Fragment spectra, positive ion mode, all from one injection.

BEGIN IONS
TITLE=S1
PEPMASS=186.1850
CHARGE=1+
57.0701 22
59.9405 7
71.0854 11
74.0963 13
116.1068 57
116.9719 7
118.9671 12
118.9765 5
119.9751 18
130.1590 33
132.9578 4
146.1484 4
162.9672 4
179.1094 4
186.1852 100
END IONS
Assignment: C11H24NO+; most likely C11H23NO as [M+H]+. No structure assigned. tR 6.7 min.
Ranked candidates for C11H23NO [M+H]+: CCC(C)CNC(=O)C(C)C(C)C (in silico) 11%; 3-methyl-N-(2-methylbutyl)pentanamide, CCC(C)CNC(=O)CC(C)CC 10%; N-[(2S)-2-methylbutyl]hexanamide, CCCCCC(=O)NCC(C)CC 8%; N-pentylhexanamide, CCCCCNC(=O)CCCCC 6%; not listed 65%
Assigned peaks: 186.1852: precursor; 130.1590: C8H20N+; 116.1068: C6H14NO+; 74.0963: C4H12N+; 71.0854: C5H11+; 57.0701: C4H9+

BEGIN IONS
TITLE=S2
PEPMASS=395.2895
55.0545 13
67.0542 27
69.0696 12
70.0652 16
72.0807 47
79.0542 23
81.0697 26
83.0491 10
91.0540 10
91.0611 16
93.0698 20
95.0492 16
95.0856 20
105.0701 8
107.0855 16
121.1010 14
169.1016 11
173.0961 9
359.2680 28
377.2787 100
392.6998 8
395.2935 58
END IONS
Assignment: Not annotated. tR 4.6 min.

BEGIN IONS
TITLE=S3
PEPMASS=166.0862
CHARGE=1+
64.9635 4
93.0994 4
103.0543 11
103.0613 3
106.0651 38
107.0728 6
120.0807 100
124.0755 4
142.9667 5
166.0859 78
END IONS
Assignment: Ion formula C9H12NO2+; adduct and structure open. tR 5.0 min.
Assigned peaks: 166.0859: precursor; 124.0755: C7H10NO+; 120.0807: C8H10N+; 106.0651: C7H8N+; 103.0543: C8H7+

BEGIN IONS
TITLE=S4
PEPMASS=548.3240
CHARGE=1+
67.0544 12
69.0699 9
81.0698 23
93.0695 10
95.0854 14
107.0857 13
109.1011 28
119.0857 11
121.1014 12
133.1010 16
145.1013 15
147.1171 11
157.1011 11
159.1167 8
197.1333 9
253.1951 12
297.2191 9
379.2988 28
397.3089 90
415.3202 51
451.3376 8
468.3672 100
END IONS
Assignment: Ion formula C27H50NO8S+; adduct and structure open. tR 5.6 min.
Assigned peaks: 468.3672: C27H50NO5+; 253.1951: C19H25+; 159.1167: C12H15+; 157.1011: C12H13+; 147.1171: C11H15+; 145.1013: C11H13+; 133.1010: C10H13+; 121.1014: C9H13+; 119.0857: C9H11+; 109.1011: C8H13+; 107.0857: C8H11+; 95.0854: C7H11+; 93.0695: C7H9+; 81.0698: C6H9+; 69.0699: C5H9+; 67.0544: C5H7+

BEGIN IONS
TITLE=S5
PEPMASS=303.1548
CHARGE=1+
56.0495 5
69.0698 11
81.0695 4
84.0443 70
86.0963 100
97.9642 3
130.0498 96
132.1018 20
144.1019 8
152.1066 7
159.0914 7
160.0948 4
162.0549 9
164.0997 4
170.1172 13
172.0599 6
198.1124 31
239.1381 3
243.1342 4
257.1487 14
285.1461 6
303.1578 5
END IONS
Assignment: C13H23N2O6+; most likely C13H22N2O6 as [M+H]+. No structure assigned. tR 3.8 min.
Ranked candidates for C13H22N2O6 [M+H]+: CC(=O)NC(CCC(=O)NC(CC(C)C)C(=O)O)C(=O)O (in silico) 19%; not listed 81%
Assigned peaks: 303.1578: precursor; 257.1487: C12H21N2O4+; 243.1342: C11H19N2O4+; 198.1124: C10H16NO3+; 172.0599: C7H10NO4+; 170.1172: C9H16NO2+; 162.0549: C9H8NO2+; 159.0914: C10H11N2+; 152.1066: C9H14NO+; 144.1019: C7H14NO2+; 132.1018: C6H14NO2+; 130.0498: C5H8NO3+; 86.0963: C5H12N+; 84.0443: C4H6NO+; 81.0695: C6H9+; 69.0698: C5H9+; 56.0495: C3H6N+

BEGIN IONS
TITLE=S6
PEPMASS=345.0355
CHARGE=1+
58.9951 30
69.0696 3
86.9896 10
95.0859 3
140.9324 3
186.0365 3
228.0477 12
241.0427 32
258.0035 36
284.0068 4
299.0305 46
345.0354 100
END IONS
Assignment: C16H13N2O3S2+; most likely C16H12N2O3S2 as [M+H]+. No structure assigned. tR 5.9 min.
Ranked candidates for C16H12N2O3S2 [M+H]+: COc1ccc2c(ccc3nc(C4=NC(C(=O)O)CS4)sc32)c1 (in silico) 14%; O=C(O)C1CSC(C2=NC3=CC(C=c4cc(O)ccc4=C3)S2)=N1 3%; not listed 83%
Assigned peaks: 345.0354: precursor; 299.0305: C15H11N2OS2+; 258.0035: C13H8NOS2+; 241.0427: C13H9N2OS+; 228.0477: C13H10NOS+; 186.0365: C11H8NS+; 86.9896: C3H3OS+; 58.9951: C2H3S+

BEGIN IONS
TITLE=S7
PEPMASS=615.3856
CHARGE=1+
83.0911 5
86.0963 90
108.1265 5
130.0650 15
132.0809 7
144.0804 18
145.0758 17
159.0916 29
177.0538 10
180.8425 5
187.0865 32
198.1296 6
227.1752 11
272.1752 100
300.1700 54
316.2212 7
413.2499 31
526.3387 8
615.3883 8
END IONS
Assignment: C32H51N6O6+; most likely C32H50N6O6 as [M+H]+. No structure assigned. Class: Polypeptides. tR 5.5 min.
Ranked candidates for C32H50N6O6 [M+H]+: CC(C)CC(N)C(=O)NC(Cc1c[nH]c2ccccc12)C(=O)NC(CC(C)C)C(=O)NC(CC(C)C)C(=O)NC(C)C(=O)O (in silico) 5%; CCC(C)C(NC(=O)C(CC(C)C)NC(=O)C(Cc1c[nH]c2ccccc12)NC(=O)C(N)CC(C)C)C(=O)NC(C)C(=O)O (in silico) 5%; CCC(C)C(NC(=O)C(Cc1c[nH]c2ccccc12)NC(=O)C(N)CC(C)C)C(=O)NC(CC(C)C)C(=O)NC(C)C(=O)O (in silico) 4%; CCC(C)C(N)C(=O)NC(Cc1c[nH]c2ccccc12)C(=O)NC(CC(C)C)C(=O)NC(C(=O)NC(C)C(=O)O)C(C)CC (in silico) 4%; CCC(C)C(N)C(=O)NC(Cc1c[nH]c2ccccc12)C(=O)NC(CC(C)C)C(=O)NC(CC(C)C)C(=O)NC(C)C(=O)O (in silico) 3%; not listed 79%
Assigned peaks: 615.3883: precursor; 526.3387: C29H44N5O4+; 413.2499: C18H33N6O5+; 300.1700: C17H22N3O2+; 272.1752: C16H22N3O+; 227.1752: C12H23N2O2+; 187.0865: C11H11N2O+; 177.0538: C10H9O3+; 159.0916: C10H11N2+; 145.0758: C9H9N2+; 144.0804: C10H10N+; 132.0809: C9H10N+; 130.0650: C9H8N+; 86.0963: C5H12N+

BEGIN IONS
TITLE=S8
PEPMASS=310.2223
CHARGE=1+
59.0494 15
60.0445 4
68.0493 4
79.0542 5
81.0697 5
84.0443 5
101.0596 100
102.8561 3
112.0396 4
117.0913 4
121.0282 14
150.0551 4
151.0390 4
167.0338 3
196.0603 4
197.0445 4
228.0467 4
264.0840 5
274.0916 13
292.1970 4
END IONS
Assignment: C14H32NO6+; most likely C14H28O6 as [M+NH4]+. No structure assigned. tR 5.3 min.
Ranked candidates for C14H28O6 [M+NH4]+: CC(=O)OCC(C)OCC(C)OCC(C)OCC(C)O (in silico) 6%; CC(=O)OC(C)COC(C)COC(C)COC(C)CO (in silico) 4%; not listed 90%
Assigned peaks: 121.0282: C7H5O2+; 117.0913: C6H13O2+; 101.0596: C5H9O2+; 81.0697: C6H9+; 79.0542: C6H7+; 59.0494: C3H7O+

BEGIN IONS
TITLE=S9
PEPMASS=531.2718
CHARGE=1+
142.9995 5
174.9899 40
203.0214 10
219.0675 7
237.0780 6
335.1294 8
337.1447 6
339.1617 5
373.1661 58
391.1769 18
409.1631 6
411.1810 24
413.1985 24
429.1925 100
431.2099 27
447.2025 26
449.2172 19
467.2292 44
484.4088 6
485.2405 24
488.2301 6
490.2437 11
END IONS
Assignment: Unknown. tR 6.8 min.

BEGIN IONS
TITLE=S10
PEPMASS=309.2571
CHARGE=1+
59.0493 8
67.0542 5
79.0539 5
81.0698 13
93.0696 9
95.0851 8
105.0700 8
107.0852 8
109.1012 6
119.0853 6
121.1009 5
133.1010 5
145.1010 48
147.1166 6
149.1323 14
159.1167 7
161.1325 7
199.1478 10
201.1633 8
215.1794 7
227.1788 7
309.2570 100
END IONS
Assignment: Ion formula C23H33+; adduct and structure open. Possibly formed in the source. tR 6.5 min.
Assigned peaks: 309.2570: precursor; 227.1788: C17H23+; 215.1794: C16H23+; 201.1633: C15H21+; 199.1478: C15H19+; 161.1325: C12H17+; 159.1167: C12H15+; 149.1323: C11H17+; 147.1166: C11H15+; 145.1010: C11H13+; 133.1010: C10H13+; 121.1009: C9H13+; 119.0853: C9H11+; 109.1012: C8H13+; 107.0852: C8H11+; 105.0700: C8H9+; 95.0851: C7H11+; 93.0696: C7H9+; 81.0698: C6H9+; 79.0539: C6H7+; 67.0542: C5H7+

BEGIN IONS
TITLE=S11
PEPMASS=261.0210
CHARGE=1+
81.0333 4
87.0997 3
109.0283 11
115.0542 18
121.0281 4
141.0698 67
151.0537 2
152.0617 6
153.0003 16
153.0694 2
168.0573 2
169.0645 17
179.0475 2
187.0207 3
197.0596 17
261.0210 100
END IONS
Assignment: C13H9O4S+; most likely C13H8O4S as [M+H]+. No structure assigned. tR 4.4 min.
Ranked candidates for C13H8O4S [M+H]+: O=C1Oc2ccccc2S(=O)(=O)c2ccccc21 (in silico) 7%; 3-hydroxy-10,10-dioxothioxanthen-9-one, O=C1c2ccccc2S(=O)(=O)c2cc(O)ccc21 6%; O=C1c2ccccc2OS(=O)(=O)c2ccccc21 (in silico) 5%; 10,10-dioxophenoxathiine-3-carbaldehyde, O=Cc1ccc2c(c1)Oc1ccccc1S2(=O)=O 3%; not listed 79%
Assigned peaks: 261.0210: precursor; 197.0596: C13H9O2+; 169.0645: C12H9O+; 153.0003: C7H5O2S+; 141.0698: C11H9+; 121.0281: C7H5O2+; 115.0542: C9H7+; 109.0283: C6H5O2+; 81.0333: C5H5O+

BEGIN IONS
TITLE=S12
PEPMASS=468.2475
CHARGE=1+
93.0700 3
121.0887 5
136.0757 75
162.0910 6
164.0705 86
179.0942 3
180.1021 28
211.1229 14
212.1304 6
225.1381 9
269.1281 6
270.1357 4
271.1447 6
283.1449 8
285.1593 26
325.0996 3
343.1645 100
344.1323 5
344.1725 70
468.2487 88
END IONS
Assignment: No confident match or formula. tR 6.0 min.

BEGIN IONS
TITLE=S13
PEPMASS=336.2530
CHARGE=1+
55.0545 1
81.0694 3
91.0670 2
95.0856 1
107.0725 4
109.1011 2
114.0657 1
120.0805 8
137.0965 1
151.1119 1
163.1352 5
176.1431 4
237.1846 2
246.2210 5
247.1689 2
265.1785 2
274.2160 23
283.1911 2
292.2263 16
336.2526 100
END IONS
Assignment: Ion formula C20H34NO3+; adduct and structure open. tR 4.8 min.
Assigned peaks: 336.2526: precursor; 292.2263: C18H30NO2+; 274.2160: C18H28NO+; 265.1785: C16H25O3+; 247.1689: C16H23O2+; 246.2210: C17H28N+; 237.1846: C15H25O2+; 176.1431: C12H18N+; 163.1352: C11H17N+•; 151.1119: C10H15O+; 137.0965: C9H13O+; 120.0805: C8H10N+; 109.1011: C8H13+; 107.0725: C7H9N+•; 95.0856: C7H11+; 81.0694: C6H9+; 55.0545: C4H7+

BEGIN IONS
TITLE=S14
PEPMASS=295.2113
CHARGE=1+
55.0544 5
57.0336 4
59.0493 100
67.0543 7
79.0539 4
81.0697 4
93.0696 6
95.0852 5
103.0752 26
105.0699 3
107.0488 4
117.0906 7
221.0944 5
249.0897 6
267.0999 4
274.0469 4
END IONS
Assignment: C14H31O6+; most likely C14H30O6 as [M+H]+. No structure assigned. tR 4.6 min.
Ranked candidates for C14H30O6 [M+H]+: 1,4-bis[2-(2-methoxyethoxy)ethoxy]butane, COCCOCCOCCCCOCCOCCOC 6%; CC(O)COC(C)COCCOCC(C)OCC(C)O 5%; not listed 89%
Assigned peaks: 117.0906: C6H13O2+; 107.0488: C7H7O+; 103.0752: C5H11O2+; 95.0852: C7H11+; 93.0696: C7H9+; 81.0697: C6H9+; 67.0543: C5H7+; 59.0493: C3H7O+; 57.0336: C3H5O+; 55.0544: C4H7+

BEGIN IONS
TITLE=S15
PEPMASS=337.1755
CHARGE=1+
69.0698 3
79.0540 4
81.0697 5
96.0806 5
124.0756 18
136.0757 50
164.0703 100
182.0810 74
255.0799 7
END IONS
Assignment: Ion formula C17H25N2O5+; adduct and structure open. Another ion of the same compound would help confirm this. tR 4.4 min.
Assigned peaks: 182.0810: C9H12NO3+; 164.0703: C9H10NO2+; 136.0757: C8H10NO+; 124.0756: C7H10NO+; 96.0806: C6H10N+; 81.0697: C6H9+

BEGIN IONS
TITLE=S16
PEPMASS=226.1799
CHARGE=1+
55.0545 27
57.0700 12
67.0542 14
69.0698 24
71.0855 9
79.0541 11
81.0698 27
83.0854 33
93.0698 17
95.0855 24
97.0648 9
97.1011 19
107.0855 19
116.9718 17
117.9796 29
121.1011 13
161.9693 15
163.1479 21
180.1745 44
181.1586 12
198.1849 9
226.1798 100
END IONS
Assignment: Ion formula C13H24NO2+; adduct and structure open. tR 5.4 min.
Assigned peaks: 226.1798: precursor; 198.1849: C12H24NO+; 181.1586: C12H21O+; 180.1745: C12H22N+; 163.1479: C12H19+; 121.1011: C9H13+; 107.0855: C8H11+; 97.1011: C7H13+; 97.0648: C6H9O+; 95.0855: C7H11+; 93.0698: C7H9+; 83.0854: C6H11+; 81.0698: C6H9+; 79.0541: C6H7+; 71.0855: C5H11+; 69.0698: C5H9+; 67.0542: C5H7+; 57.0700: C4H9+; 55.0545: C4H7+

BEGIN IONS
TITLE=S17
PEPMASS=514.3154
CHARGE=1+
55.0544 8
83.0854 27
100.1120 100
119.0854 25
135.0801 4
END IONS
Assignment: Ion formula probably C30H44NO6+. tR 6.6 min.
Assigned peaks: 119.0854: C9H11+; 100.1120: C6H14N+; 83.0854: C6H11+; 55.0544: C4H7+

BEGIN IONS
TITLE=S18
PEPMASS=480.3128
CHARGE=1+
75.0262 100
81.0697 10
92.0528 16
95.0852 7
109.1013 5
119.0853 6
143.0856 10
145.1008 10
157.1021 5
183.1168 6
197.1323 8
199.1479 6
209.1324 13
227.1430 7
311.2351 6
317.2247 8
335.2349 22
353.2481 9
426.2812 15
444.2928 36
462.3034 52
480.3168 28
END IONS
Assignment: C27H46NO4S+; most likely C27H45NO4S as [M+H]+. No structure assigned. Class: Steroids and steroid derivatives. tR 5.9 min.
Ranked candidates for C27H45NO4S [M+H]+: CSCCNC(=O)CCC(C)C1CCC2C3C(O)CC4CC(O)CCC4(C)C3CC(=O)C12C (in silico) 14%; not listed 86%
Assigned peaks: 480.3168: precursor; 462.3034: C27H44NO3S+; 444.2928: C27H42NO2S+; 426.2812: C27H40NOS+; 353.2481: C24H33O2+; 317.2247: C24H29+; 227.1430: C16H19O+; 209.1324: C16H17+; 199.1479: C15H19+; 197.1323: C15H17+; 183.1168: C14H15+; 145.1008: C11H13+; 143.0856: C11H11+; 119.0853: C9H11+; 109.1013: C8H13+; 95.0852: C7H11+; 92.0528: C3H10NS+; 81.0697: C6H9+; 75.0262: C3H7S+

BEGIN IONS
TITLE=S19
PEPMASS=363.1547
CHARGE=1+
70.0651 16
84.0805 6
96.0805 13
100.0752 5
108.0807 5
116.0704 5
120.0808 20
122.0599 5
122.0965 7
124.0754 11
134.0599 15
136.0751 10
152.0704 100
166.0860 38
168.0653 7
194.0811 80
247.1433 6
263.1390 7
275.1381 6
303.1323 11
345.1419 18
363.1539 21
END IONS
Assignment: C18H23N2O6+; most likely C18H22N2O6 as [M+H]+. No structure assigned. tR 4.0 min.
Assigned peaks: 363.1539: precursor; 303.1323: C16H19N2O4+; 275.1381: C15H19N2O3+; 263.1390: C14H19N2O3+; 247.1433: C14H19N2O2+; 194.0811: C10H12NO3+; 168.0653: C8H10NO3+; 166.0860: C9H12NO2+; 152.0704: C8H10NO2+; 136.0751: C8H10NO+; 134.0599: C8H8NO+; 124.0754: C7H10NO+; 122.0965: C8H12N+; 122.0599: C7H8NO+; 120.0808: C8H10N+; 116.0704: C5H10NO2+; 108.0807: C7H10N+; 100.0752: C5H10NO+; 96.0805: C6H10N+; 84.0805: C5H10N+; 70.0651: C4H8N+

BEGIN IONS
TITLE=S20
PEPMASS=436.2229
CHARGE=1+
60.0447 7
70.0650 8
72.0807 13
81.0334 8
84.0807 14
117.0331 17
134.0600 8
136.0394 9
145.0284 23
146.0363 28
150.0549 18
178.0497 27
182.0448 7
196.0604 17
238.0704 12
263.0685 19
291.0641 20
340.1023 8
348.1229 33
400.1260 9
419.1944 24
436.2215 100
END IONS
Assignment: C25H30N3O4+; most likely C25H29N3O4 as [M+H]+. No structure assigned. tR 4.0 min.
Ranked candidates for C25H29N3O4 [M+H]+: Cadabicine, O=C1C=Cc2ccc(O)c(c2)Oc2ccc(cc2)C=CC(=O)NCCCNCCCCN1 28%; O=C1C=Cc2ccc(cc2)Oc2cc(ccc2O)C=CC(=O)NCCCNCCCCN1 (in silico) 9%; not listed 63%
Assigned peaks: 436.2215: precursor; 419.1944: C25H27N2O4+; 348.1229: C21H18NO4+; 291.0641: C18H11O4+; 263.0685: C15H9N3O2+•; 196.0604: C9H10NO4+; 182.0448: C8H8NO4+; 178.0497: C9H8NO3+; 150.0549: C8H8NO2+; 146.0363: C9H6O2+•; 145.0284: C9H5O2+; 136.0394: C7H6NO2+; 134.0600: C8H8NO+; 117.0331: C8H5O+; 84.0807: C5H10N+; 81.0334: C5H5O+; 72.0807: C4H10N+; 70.0650: C4H8N+; 60.0447: C2H6NO+

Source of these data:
Sample origin: Mus musculus
Mass spectrometer: Q Exactive
Sample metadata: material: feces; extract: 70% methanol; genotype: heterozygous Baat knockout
Data set: BAAT knockout mouse metabolome
Repository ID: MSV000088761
